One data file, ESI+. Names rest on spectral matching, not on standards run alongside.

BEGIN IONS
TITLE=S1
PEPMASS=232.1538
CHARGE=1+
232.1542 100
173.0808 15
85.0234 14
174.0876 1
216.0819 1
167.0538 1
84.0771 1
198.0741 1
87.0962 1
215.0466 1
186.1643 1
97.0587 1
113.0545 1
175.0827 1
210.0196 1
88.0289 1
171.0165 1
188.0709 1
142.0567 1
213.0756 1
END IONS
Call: Ion formula C11H22NO4+; adduct and structure open. (p = 0.98). Observed at 1.0 min.
Fragment ions: 232.1542 = C11H22NO4+ (precursor); 173.0808 = C8H13O4+ loss of C3H9N

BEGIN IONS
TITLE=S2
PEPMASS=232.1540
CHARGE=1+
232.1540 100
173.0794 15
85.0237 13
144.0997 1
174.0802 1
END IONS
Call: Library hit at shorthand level: CAR 4:0 | C11H21NO4 | [M+H]+. Class: acylcarnitine. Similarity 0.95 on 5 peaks. Observed at 1.0 min.
Fragment ions: 232.1540 = C11H22NO4+ (precursor); 173.0794 = C8H13O4+ loss of C3H9N; 144.0997 = C7H14NO2+ loss of C4H8O2

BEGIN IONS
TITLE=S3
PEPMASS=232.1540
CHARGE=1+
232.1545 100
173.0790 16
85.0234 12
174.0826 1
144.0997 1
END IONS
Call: Ion formula C11H22NO4+; adduct and structure open. Class: Fatty Acyls. (p = 1.00). Observed at 1.0 min.
Fragment ions: 232.1545 = C11H22NO4+ (precursor); 173.0790 = C8H13O4+ loss of C3H9N; 144.0997 = C7H14NO2+ loss of C4H8O2

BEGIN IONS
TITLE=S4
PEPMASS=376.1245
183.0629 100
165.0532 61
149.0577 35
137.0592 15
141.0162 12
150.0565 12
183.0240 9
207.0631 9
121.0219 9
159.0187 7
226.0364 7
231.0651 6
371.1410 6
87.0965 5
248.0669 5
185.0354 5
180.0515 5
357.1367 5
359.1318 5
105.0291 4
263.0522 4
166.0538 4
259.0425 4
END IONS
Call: No confident match or formula. Observed at 1.0 min.

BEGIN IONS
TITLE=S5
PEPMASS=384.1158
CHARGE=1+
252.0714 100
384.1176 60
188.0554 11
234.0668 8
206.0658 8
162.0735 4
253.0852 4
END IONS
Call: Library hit: S-N6-succinyladenosine; C14H17N5O8; [M+H]+; O=C(O)CC(Nc1ncnc2c1ncn2C1OC(CO)C(O)C1O)C(=O)O. Belongs to Nucleosides, nucleotides, and analogues / Purine nucleosides. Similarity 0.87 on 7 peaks. Observed at 1.2 min.
Fragment ions: 384.1176 = C14H18N5O8+ (precursor); 252.0714 = C9H10N5O4+ (*n1cnc2c(NC(CC(=O)O)C(=O)O)ncnc21)

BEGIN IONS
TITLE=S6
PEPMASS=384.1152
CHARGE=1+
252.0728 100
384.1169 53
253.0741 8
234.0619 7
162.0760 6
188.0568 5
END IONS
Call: [M+H]+, C14H17N5O8, O=C(O)CC(Nc1ncnc2c1ncn2C1OC(CO)C(O)C1O)C(=O)O, S-N6-succinyladenosine [level 2] Isomers are not excluded. (Nucleosides, nucleotides, and analogues / Purine nucleosides). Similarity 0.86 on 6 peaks. Observed at 1.2 min.
Fragment ions: 384.1169 = C14H18N5O8+ (precursor); 252.0728 = C9H10N5O4+ (*n1cnc2c(NC(CC(=O)O)C(=O)O)ncnc21); 188.0568 = C8H6N5O+

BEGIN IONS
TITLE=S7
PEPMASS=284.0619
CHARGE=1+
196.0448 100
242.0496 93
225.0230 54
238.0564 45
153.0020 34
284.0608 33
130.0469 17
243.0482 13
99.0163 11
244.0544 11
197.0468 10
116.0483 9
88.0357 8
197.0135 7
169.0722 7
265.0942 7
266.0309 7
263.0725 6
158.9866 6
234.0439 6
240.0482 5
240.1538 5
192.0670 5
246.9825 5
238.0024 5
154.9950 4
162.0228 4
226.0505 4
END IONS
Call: Ion C9H18NO5S2+, likely [M+H]+ of C9H17NO5S2; structure open. Class: Carboxylic acids and derivatives. (p = 0.97). Observed at 1.4 min.
Fragment ions: 284.0608 = C9H18NO5S2+ (precursor); 242.0496 = C7H16NO4S2+ loss of C2H2O; 238.0564 = C8H16NO3S2+ loss of CH2O2; 234.0439 = C8H12NO5S+ loss of CH6S; 225.0230 = C7H13O4S2+ loss of C2H5NO; 196.0448 = C6H14NO2S2+ loss of C3H4O3; 192.0670 = C7H14NO3S+ loss of C2H4O2S; 162.0228 = C5H8NO3S+; 153.0020 = C4H9O2S2+; 116.0483 = C8H6N+
Structure candidates for C9H17NO5S2 [M+H]+, most likely first: 2-acetamido-3-(2-ethylsulfonylethylsulfanyl)propanoic acid, CCS(=O)(=O)CCSCC(NC(C)=O)C(=O)O (51%); CC(=O)NC(CSCCCS(C)(=O)=O)C(=O)O (in silico) (3%); other (46%)

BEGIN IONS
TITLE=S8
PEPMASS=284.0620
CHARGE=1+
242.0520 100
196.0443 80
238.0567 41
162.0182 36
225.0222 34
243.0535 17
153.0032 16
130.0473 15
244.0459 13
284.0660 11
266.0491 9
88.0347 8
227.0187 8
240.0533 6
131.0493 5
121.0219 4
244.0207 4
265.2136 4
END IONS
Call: Ion C9H18NO5S2+, likely [M+H]+ of C9H17NO5S2; structure open. Class: Carboxylic acids and derivatives. (p = 0.98). Observed at 1.4 min.
Fragment ions: 266.0491 = C9H16NO4S2+ loss of H2O; 242.0520 = C7H16NO4S2+ loss of C2H2O; 238.0567 = C8H16NO3S2+ loss of CH2O2; 225.0222 = C7H13O4S2+ loss of C2H5NO; 196.0443 = C6H14NO2S2+ loss of C3H4O3; 153.0032 = C4H9O2S2+
Structure candidates for C9H17NO5S2 [M+H]+, most likely first: 2-acetamido-3-(2-ethylsulfonylethylsulfanyl)propanoic acid, CCS(=O)(=O)CCSCC(NC(C)=O)C(=O)O (51%); CC(=O)NC(CSCCCS(C)(=O)=O)C(=O)O (in silico) (3%); other (46%)

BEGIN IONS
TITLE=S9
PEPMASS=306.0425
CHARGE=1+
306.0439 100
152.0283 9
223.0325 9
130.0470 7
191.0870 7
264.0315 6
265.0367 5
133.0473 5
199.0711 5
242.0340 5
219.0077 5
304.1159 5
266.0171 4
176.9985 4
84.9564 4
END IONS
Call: Ion C9H17NNaO5S2+, likely [M+Na]+ of C9H17NO5S2; structure open. Class: Carboxylic acids and derivatives. Another ion of the same compound would help confirm this. (p = 0.93). Observed at 1.5 min.
Fragment ions: 306.0439 = C9H17NNaO5S2+ (precursor); 264.0315 = C7H15NNaO4S2+ loss of C2H2O; 133.0473 = C5H9O4+; 130.0470 = C3H9NNaO3+

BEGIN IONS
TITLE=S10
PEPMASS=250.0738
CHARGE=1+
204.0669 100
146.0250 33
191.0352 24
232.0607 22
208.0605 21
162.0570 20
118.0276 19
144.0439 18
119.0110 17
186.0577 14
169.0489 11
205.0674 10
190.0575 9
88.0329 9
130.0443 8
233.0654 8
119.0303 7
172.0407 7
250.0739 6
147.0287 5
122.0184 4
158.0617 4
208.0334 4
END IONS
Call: Ion C9H16NO5S+, likely [M+H]+ of C9H15NO5S; structure open. Class: Carboxylic acids and derivatives. (p = 0.97). Observed at 1.9 min.
Fragment ions: 250.0739 = C9H16NO5S+ (precursor); 232.0607 = C9H14NO4S+ loss of H2O; 204.0669 = C8H14NO3S+ loss of CH2O2; 191.0352 = C7H11O4S+ loss of C2H5NO; 186.0577 = C8H12NO2S+ loss of CH2O2 + H2O; 172.0407 = C7H10NO2S+ loss of C2H6O3; 169.0489 = C8H9O4+ loss of CH7NOS; 162.0570 = C6H12NO2S+ loss of C3H4O3; 158.0617 = C7H12NOS+ loss of C2H4O4; 146.0250 = C5H8NO2S+; 144.0439 = C9H6NO+; 118.0276 = C7H4NO+
Structure candidates for C9H15NO5S [M+H]+, most likely first: CC(=O)NC(CSCC(C)C(=O)O)C(=O)O (32%); CC(=O)NC(CSCCCC(=O)O)C(=O)O (in silico) (7%); 3-[(2R)-2-acetamido-2-carboxyethyl]sulfanylbutanoic acid, CC(=O)NC(CSC(C)CC(=O)O)C(=O)O (3%); other (58%)

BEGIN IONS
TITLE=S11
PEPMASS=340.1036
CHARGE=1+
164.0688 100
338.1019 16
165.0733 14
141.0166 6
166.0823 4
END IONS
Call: Ion C15H18NO8+, likely [M+H]+ of C15H17NO8; structure open. Class: Organooxygen compounds. (p = 0.92). Observed at 2.0 min.
Fragment ions: 164.0688 = C9H10NO2+; 141.0166 = C6H5O4+

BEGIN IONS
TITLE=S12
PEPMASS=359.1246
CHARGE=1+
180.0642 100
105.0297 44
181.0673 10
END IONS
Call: Ion formula C18H19N2O6+; adduct and structure open. Class: Benzene and substituted derivatives. (p = 0.99). Observed at 2.0 min.
Fragment ions: 180.0642 = C9H10NO3+; 105.0297 = C2H5N2O3+

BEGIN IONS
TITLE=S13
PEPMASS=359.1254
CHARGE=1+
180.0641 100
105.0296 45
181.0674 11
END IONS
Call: Ion formula C18H19N2O6+; adduct and structure open. Class: Benzene and substituted derivatives. (p = 0.99). Observed at 2.0 min.
Fragment ions: 180.0641 = C9H10NO3+; 105.0296 = C2H5N2O3+

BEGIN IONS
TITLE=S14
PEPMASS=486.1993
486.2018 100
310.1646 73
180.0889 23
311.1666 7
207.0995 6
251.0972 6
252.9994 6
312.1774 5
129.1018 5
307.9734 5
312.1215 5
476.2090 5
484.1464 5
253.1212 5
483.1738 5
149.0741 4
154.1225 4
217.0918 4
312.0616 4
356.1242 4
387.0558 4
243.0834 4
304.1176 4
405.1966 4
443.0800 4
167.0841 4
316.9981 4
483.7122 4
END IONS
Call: Unassigned. Observed at 2.1 min.

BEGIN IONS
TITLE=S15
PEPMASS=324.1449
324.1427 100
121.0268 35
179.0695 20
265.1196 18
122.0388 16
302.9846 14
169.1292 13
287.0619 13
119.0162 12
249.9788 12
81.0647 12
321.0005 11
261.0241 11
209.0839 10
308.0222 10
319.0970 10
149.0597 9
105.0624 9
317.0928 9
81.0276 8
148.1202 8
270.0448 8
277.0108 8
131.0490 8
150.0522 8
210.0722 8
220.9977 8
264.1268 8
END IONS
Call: No annotation. Observed at 2.1 min.

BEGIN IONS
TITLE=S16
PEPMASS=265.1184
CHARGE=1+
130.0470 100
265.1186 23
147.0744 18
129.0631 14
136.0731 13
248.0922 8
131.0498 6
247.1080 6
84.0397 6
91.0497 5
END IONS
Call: C13H16N2O4, seen as [M+H]+. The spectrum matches Phenylacetylglutamine, NC(=O)CCC(NC(=O)Cc1ccccc1)C(=O)O (MSI level 2). A positional isomer or stereoisomer could give the same spectrum. Compound class: Organic acids and derivatives / Carboxylic acids and derivatives. Observed at 2.2 min.
Fragment ions: 265.1186 = C13H17N2O4+ (precursor); 248.0922 = C13H14NO4+ loss of NH3; 247.1080 = C13H15N2O3+ loss of H2O; 147.0744 = C5H11N2O3+ (*NC(CCC(N)=O)C(=O)O); 91.0497 = C2H7N2O2+

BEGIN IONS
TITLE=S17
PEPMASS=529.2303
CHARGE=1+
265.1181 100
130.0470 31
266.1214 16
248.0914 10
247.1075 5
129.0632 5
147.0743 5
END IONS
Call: Ion formula C26H33N4O8+; adduct and structure open. Class: Carboxylic acids and derivatives. (p = 0.99). Observed at 2.2 min.
Fragment ions: 265.1181 = C13H17N2O4+; 248.0914 = C13H14NO4+; 247.1075 = C13H15N2O3+; 147.0743 = C5H11N2O3+

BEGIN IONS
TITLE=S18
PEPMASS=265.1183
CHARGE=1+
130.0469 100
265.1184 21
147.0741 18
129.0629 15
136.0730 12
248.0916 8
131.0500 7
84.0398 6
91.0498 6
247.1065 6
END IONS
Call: Level 2: Phenylacetylglutamine | C13H16N2O4 | [M+H]+ | NC(=O)CCC(NC(=O)Cc1ccccc1)C(=O)O Regioisomers cannot be ruled out by MS2. Class: Organic acids and derivatives > Carboxylic acids and derivatives. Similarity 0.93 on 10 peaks. Observed at 2.2 min.
Fragment ions: 265.1184 = C13H17N2O4+ (precursor); 248.0916 = C13H14NO4+ loss of NH3; 247.1065 = C13H15N2O3+ loss of H2O; 147.0741 = C5H11N2O3+ (*NC(CCC(N)=O)C(=O)O); 91.0498 = C2H7N2O2+

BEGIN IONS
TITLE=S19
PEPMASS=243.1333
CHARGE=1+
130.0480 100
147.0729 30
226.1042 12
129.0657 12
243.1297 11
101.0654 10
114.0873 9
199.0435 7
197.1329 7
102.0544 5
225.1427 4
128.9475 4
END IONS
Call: Ion C11H19N2O4+, likely [M+H]+ of C11H18N2O4; structure open. Class: Carboxylic acids and derivatives. (p = 0.92). Observed at 2.3 min.
Fragment ions: 226.1042 = C11H16NO4+ loss of NH3; 130.0480 = C5H8NO3+; 129.0657 = C5H9N2O2+; 102.0544 = C4H8NO2+

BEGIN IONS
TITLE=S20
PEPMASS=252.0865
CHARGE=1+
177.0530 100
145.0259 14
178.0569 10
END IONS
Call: Ion formula C12H14NO5+; adduct and structure open. (p = 0.99). Observed at 2.4 min.
Fragment ions: 177.0530 = C10H9O3+ loss of C2H5NO2

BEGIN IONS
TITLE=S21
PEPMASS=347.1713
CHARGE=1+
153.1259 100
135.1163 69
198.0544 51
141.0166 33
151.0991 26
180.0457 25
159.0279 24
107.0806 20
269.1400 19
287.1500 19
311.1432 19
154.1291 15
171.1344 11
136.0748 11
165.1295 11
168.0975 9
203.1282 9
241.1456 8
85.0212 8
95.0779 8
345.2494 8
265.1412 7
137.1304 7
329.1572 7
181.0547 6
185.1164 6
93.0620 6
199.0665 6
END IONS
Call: Ion formula C16H27O8+; adduct and structure open. (p = 0.97). Observed at 2.7 min.
Fragment ions: 329.1572 = C16H25O7+ loss of H2O; 287.1500 = C14H23O6+ loss of C2H4O2; 269.1400 = C14H21O5+ loss of C2H6O3; 265.1412 = C15H21O4+ loss of CH6O4; 203.1282 = C10H19O4+; 185.1164 = C10H17O3+; 159.0279 = C6H7O5+; 153.1259 = C10H17O+; 141.0166 = C6H5O4+; 137.1304 = C10H17+; 135.1163 = C10H15+

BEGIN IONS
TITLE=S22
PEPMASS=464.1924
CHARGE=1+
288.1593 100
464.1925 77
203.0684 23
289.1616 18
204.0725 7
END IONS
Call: Ion C23H30NO9+, likely [M+H]+ of C23H29NO9; structure open. Class: Organooxygen compounds. (p = 0.96). Observed at 3.0 min.
Fragment ions: 464.1925 = C23H30NO9+ (precursor); 288.1593 = C17H22NO3+; 203.0684 = C12H11O3+
Structure candidates for C23H29NO9 [M+H]+, most likely first: COc1cc(C=CC=CC(=O)N2CCCCC2)ccc1OC1OC(C(=O)O)C(O)C(O)C1O (in silico) (20%); other (80%)

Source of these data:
Source: Homo sapiens
Mass spectrometer: maXis
Study design: Pilot drug metabolism study in healthy human volunteers who received drugs used for CYP phenotype measurement. Urine, fecal and skin samples were collected and analysed by LC-MS, with blood samples at timed points after dosing.
Material: urine
Clinical group: healthy
Title: DrugMetabolism
Tags: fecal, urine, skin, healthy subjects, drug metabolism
